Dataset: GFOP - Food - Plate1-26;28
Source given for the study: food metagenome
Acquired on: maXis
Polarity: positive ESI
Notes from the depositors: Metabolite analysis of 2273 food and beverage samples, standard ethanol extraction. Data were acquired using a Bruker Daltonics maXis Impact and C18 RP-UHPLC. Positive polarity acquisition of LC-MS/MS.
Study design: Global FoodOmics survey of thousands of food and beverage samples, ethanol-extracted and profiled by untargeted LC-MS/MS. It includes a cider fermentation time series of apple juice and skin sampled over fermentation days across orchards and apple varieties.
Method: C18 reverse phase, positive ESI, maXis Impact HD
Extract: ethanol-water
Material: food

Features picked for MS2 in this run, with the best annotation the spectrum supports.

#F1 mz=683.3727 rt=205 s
HIGH: 242.112 327.204 355.199 454.266
MID: 156.080 [C11H10N+] 183.151 196.060 [C9H10NO4+] 199.111 [C14H15O+] 211.145 [C11H19N2O2+] 214.118 [C9H16N3O3+] 230.116 [C12H14N4O+•] 255.063 [C11H7N6O2+] 268.167 [C13H22N3O3+] 293.043 310.217 [C21H28NO+] 328.206 337.188 356.194 409.244 424.250 426.272 427.277 452.215 [C20H30N5O7+] 455.269 523.283 [C19H39N8O9+] 539.321 540.318 550.299 551.287 552.287 568.311 569.315 [C25H43N7O8+•] 666.347 [C30H48N7O10+ (loss of NH3)] 683.370 [C30H51N8O10+ (precursor)]
LOW: 339.238 367.237
Identity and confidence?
Likely formula C30H50N8O10 ([M+H]+, ion C30H51N8O10+). (p = 0.98)

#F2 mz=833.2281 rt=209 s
HIGH: 255.065 [C15H11O4+]
MID: 256.069 417.118 [C21H21O9+]
LOW: 418.122
What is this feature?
Composition C42H41O18+; not identified further. (p = 0.96).
Chance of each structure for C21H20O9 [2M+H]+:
- Daidzin, O=c1c(-c2ccc(O)cc2)coc2cc(OC3OC(CO)C(O)C(O)C3O)ccc12, p=30%
- O=c1cc(-c2ccccc2)oc2cc(OC3OC(CO)C(O)C(O)C3O)cc(O)c12, p=11%
- Toringin, O=c1cc(-c2ccccc2)oc2cc(O)cc(OC3OC(CO)C(O)C(O)C3O)c12, p=3%
- O=c1cc(-c2ccc(OC3OC(CO)C(O)C(O)C3O)c(O)c2)oc2ccccc12, p=3%
- none of these, p=53%

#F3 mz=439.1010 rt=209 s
HIGH: 277.048 [C15H10NaO4+]
MID: 255.066 [C15H11O4+] 274.040 283.044 329.034 437.235 439.101 [C21H20NaO9+ (precursor)]
LOW: 256.064 278.049 295.058 [C15H12NaO5+] 311.014
What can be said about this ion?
Likely formula C21H20O9 ([M+Na]+, ion C21H20NaO9+). (p = 0.99).
Chance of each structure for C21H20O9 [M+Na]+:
- Daidzin, O=c1c(-c2ccc(O)cc2)coc2cc(OC3OC(CO)C(O)C(O)C3O)ccc12, p=30%
- none of these, p=70%

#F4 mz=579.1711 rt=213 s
HIGH: 255.065 [C15H11O4+]
MID: 256.070 285.077 [C16H13O5+]
Annotation?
Composition C27H31O14+; not identified further. (p = 0.98).
Chance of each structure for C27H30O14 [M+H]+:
- O=c1c(-c2ccc(O)cc2)coc2cc(OC3OC(CO)C(OC4OC(CO)C(O)C(O)C4O)C(O)C3O)ccc12, p=11%
- none of these, p=89%

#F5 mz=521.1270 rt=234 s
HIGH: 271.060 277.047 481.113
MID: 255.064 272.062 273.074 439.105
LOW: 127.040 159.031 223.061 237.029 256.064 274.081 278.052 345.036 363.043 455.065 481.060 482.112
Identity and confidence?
Not annotated.

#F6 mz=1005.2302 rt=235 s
HIGH: 255.065 [C15H11O4+] 503.118 [C24H23O12+]
MID: 256.069 504.122
LOW: 505.123
What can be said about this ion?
Composition C48H45O24+; not identified further. (p = 0.95)

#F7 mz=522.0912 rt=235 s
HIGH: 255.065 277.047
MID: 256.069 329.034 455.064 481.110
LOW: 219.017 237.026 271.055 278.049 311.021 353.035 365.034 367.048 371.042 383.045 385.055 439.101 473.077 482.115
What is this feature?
No annotation.

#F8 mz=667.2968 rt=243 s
HIGH: 337.119 [C19H17N2O4+] 338.125 [C16H20NO7+] 478.198 [C26H28N3O6+] 510.225 [C27H32N3O7+]
MID: 204.066 [C11H10NO3+] 303.135 [C16H19N2O4+] 311.140 [C18H19N2O3+] 313.119 [C17H17N2O4+] 339.133 [C19H19N2O4+] 345.145 [C18H21N2O5+] 369.145 [C20H21N2O5+] 370.151 371.160 [C20H23N2O5+] 452.218 [C25H30N3O5+] 474.167 [C26H24N3O6+] 475.173 476.179 [C23H28N2O9+•] 479.202 511.228 615.245 [C33H35N4O8+ (loss of CH8O2)] 635.271 [C33H39N4O9+ (loss of CH4O)]
LOW: 140.071 [C7H10NO2+] 166.086 [C9H12NO2+] 285.122 [C16H17N2O3+] 340.136 434.169 453.221 480.206 494.193 [C26H28N3O7+] 496.208 [C26H30N3O7+] 599.249 [C33H35N4O7+ (loss of CH8O3)] 616.248 617.258 [C33H37N4O8+ (loss of CH6O2)] 622.030 636.272 667.294 [C34H43N4O10+ (precursor)]
Which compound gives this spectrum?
Likely formula C34H42N4O10 ([M+H]+, ion C34H43N4O10+). Likely class: Tetrapyrroles and derivatives. (p = 0.93).
Chance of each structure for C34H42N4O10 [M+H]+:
- COC(=O)C1C(=O)c2c([nH]c(CC3NC(=O)C(C)=C3CCO)c2C)C1c1[nH]c(CC2NC(=O)C(C(O)CO)=C2C)c(C)c1CCC(=O)O (in silico), p=16%
- none of these, p=84%

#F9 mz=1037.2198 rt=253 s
HIGH: 271.060 [C15H11O5+] 519.114 [C24H23O13+]
MID: 272.064 520.118
LOW: 521.119
Identity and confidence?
Composition C48H45O26+; not identified further. (p = 0.96)

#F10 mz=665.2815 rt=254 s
HIGH: 204.066 [C11H10NO3+] 303.134 [C16H19N2O4+] 313.119 [C17H17N2O4+] 474.168 475.173 476.179 615.245 [C33H35N4O8+ (loss of CH6O2)] 622.027
MID: 140.070 [C7H10NO2+] 206.082 [C11H12NO3+] 285.125 [C19H15N3+•] 301.118 [C16H17N2O4+] 319.130 [C16H19N2O5+] 345.145 [C18H21N2O5+] 416.158 [C21H24N2O7+•] 433.161 [C21H25N2O8+] 434.173 447.181 [C27H27O6+] 477.183 506.194 507.197 [C24H31N2O10+] 616.249 647.271 [C34H39N4O9+ (loss of H2O)]
LOW: 174.054 [C10H8NO2+] 286.129 299.098 304.137 314.120 406.176 [C23H24N3O4+] 415.154 [C26H23O5+] 431.185 [C27H27O5+] 446.180 [C23H28NO8+] 456.157 597.229 617.241 623.033
Best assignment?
Likely formula C34H40N4O10 ([M+H]+, ion C34H41N4O10+). Likely class: Tetrapyrroles and derivatives. (p = 0.92)

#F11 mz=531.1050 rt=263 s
HIGH: 277.047 [C15H10NaO4+]
MID: 274.040 278.051 283.044 [C12H11O8+]
LOW: 255.065 [C15H11O4+] 295.058
Identity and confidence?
Composition C30H20NaO8+; not identified further. (p = 0.99)

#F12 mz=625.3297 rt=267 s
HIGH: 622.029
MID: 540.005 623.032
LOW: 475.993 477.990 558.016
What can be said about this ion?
Not annotated.

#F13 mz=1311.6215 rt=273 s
HIGH: 205.071 [C8H13O6+] 439.358 [C30H47O2+]
MID: 127.038 [C6H7O3+] 145.050 [C6H9O4+] 163.060 [C6H11O5+] 169.050 [C8H9O4+] 187.060 [C8H11O5+] 206.074 337.114 [C13H21O10+] 421.347 [C30H45O+] 422.351 440.361 457.368 [C30H49O3+] 458.373
LOW: 109.029 [C6H5O2+] 141.018 [C6H5O4+] 159.029 [C6H7O5+] 177.040 [C6H9O6+] 223.061 241.070 [C11H13O6+] 247.082 [C10H15O7+] 283.080 [C13H15O7+] 301.092 [C13H17O8+] 319.103 [C13H19O9+] 321.083 [C12H17O10+] 381.316 403.335 [C30H43+] 423.358 441.365 553.388 571.400 597.378 615.388 616.394 633.398 651.409
Annotation?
Composition C61H99O30+; not identified further. Likely class: Organooxygen compounds. (p = 0.98)

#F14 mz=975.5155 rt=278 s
HIGH: 439.359 [C30H47O2+] 457.369 [C30H49O3+]
MID: 141.018 [C6H5O4+] 145.050 [C6H9O4+] 159.029 [C6H7O5+] 163.060 [C6H11O5+] 219.172 381.319 421.349 440.361 455.354 [C30H47O3+] 458.371 615.391 [C36H55O8+]
LOW: 127.039 [C6H7O3+] 177.038 177.163 [C13H21+] 189.163 [C14H21+] 193.160 201.167 203.180 [C15H23+] 205.160 215.184 263.200 [C17H27O2+] 291.234 321.080 409.349 419.324 422.350 423.358 437.344 438.351 441.374 [C30H49O2+] 453.338 [C30H45O3+] 456.360 473.364 [C30H49O4+] 597.385 [C29H57O12+]
Annotation?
Likely formula C48H78O20 ([M+H]+, ion C48H79O20+). (p = 0.93)

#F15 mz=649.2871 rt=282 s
HIGH: 303.135 [C16H19N2O4+] 474.167 [C26H24N3O6+] 475.175 [C28H27O7+] 476.179 599.250 [C33H35N4O7+ (loss of CH6O2)] 600.251
MID: 124.075 204.065 [C11H10NO3+] 206.080 269.126 [C13H19NO5+•] 285.121 [C13H19NO6+•] 297.125 [C20H15N3+•] 304.141 329.148 [C18H21N2O4+] 406.178 416.164 [C26H24O5+•] 433.163 447.174 507.201 [C29H31O8+] 581.243
LOW: 205.069 243.112 [C14H15N2O2+] 298.126 315.133 [C17H19N2O4+] 329.105 330.151 415.148 [C16H23N4O9+] 431.180 [C22H27N2O7+] 434.174 436.218 446.173 456.156 [C26H22N3O5+] 477.182 489.192 [C29H29O7+] 506.192 [C27H28N3O7+] 601.260
Identity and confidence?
Likely formula C34H40N4O9 ([M+H]+, ion C34H41N4O9+). Likely class: Tetrapyrroles and derivatives. (p = 0.97)

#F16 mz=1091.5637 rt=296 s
HIGH: 423.362 [C30H47O+]
MID: 141.019 [C6H5O4+] 145.049 [C6H9O4+] 159.028 [C6H7O5+] 163.060 [C6H11O5+] 203.178 405.354 424.367 441.372 [C30H49O2+] 555.401 573.417 599.400 981.508 [C50H77O19+]
LOW: 127.040 [C6H7O3+] 169.050 [C8H9O4+] 187.062 189.166 193.157 201.165 205.158 [C14H21O+] 247.082 [C10H15O7+] 247.206 [C17H27O+] 321.082 [C12H17O10+] 339.088 [C19H15O6+] 406.357 421.343 425.368 439.359 [C30H47O2+] 442.378 457.365 556.412 574.421 581.385 600.401 982.505 983.506 [C46H79O22+]
Identity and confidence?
Likely formula C53H86O23 ([M+H]+, ion C53H87O23+). (p = 0.96).
Chance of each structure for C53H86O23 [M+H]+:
- CC1(C)CC(OC2OCC(O)C(O)C2O)C2(C)CCC3(C)C(=CCC4C5(C)CCC(OC6OC(C(=O)O)C(O)C(O)C6OC6OC(CO)C(O)C(O)C6OC6OC(CO)C(O)C(O)C6O)C(C)(CO)C5CCC43C)C2C1 (in silico), p=9%
- CC1(C)CC2C3=CCC4C5(C)CCC(OC6OC(C(=O)O)C(O)C(O)C6OC6OC(CO)C(O)C(O)C6OC6OC(CO)C(O)C(O)C6O)C(C)(CO)C5CCC4(C)C3(C)CCC2(C)CC1OC1OCC(O)C(O)C1O, p=8%
- none of these, p=83%

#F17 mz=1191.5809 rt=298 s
HIGH: 109.028 [C6H5O2+] 169.050 [C8H9O4+] 187.061 [C8H11O5+] 247.081 [C10H15O7+] 439.357 [C30H47O2+]
MID: 127.039 [C6H7O3+] 141.019 [C6H5O4+] 159.029 [C6H7O5+] 163.061 [C6H11O5+] 229.071 [C10H13O6+] 248.084 289.092 [C12H17O8+] 379.126 421.346 [C30H45O+] 422.351 440.360 457.368 [C30H49O3+] 458.370 981.500
LOW: 97.028 [C5H5O2+] 139.038 145.050 [C6H9O4+] 170.054 177.164 [C13H21+] 188.064 215.180 [C16H23+] 223.061 [C11H11O5+] 283.080 [C13H15O7+] 361.114 [C15H21O10+] 381.313 403.335 [C30H43+] 423.360 441.369 597.375 615.388 982.501
Best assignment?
Likely formula C57H90O26 ([M+H]+, ion C57H91O26+). (p = 0.92)

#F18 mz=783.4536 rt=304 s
HIGH: 141.017 421.346 [C30H45O+] 439.356 [C30H47O2+] 457.366 [C30H49O3+]
MID: 149.132 [C11H17+] 189.165 [C14H21+] 205.155 207.175 [C14H23O+] 215.180 [C16H23+] 219.176 233.191 [C16H25O+] 381.315 [C27H41O+] 409.344 422.350 440.361 441.366 458.366 615.389 [C36H55O8+]
LOW: 109.101 [C8H13+] 175.151 177.163 [C13H21+] 195.176 201.165 203.178 217.160 245.188 249.186 [C16H25O2+] 263.203 285.223 [C20H29O+] 313.255 363.307 382.326 403.336 [C30H43+] 459.373 597.382 [C29H57O12+] 616.386
Annotation?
Likely formula C41H66O14 ([M+H]+, ion C41H67O14+). (p = 0.95)
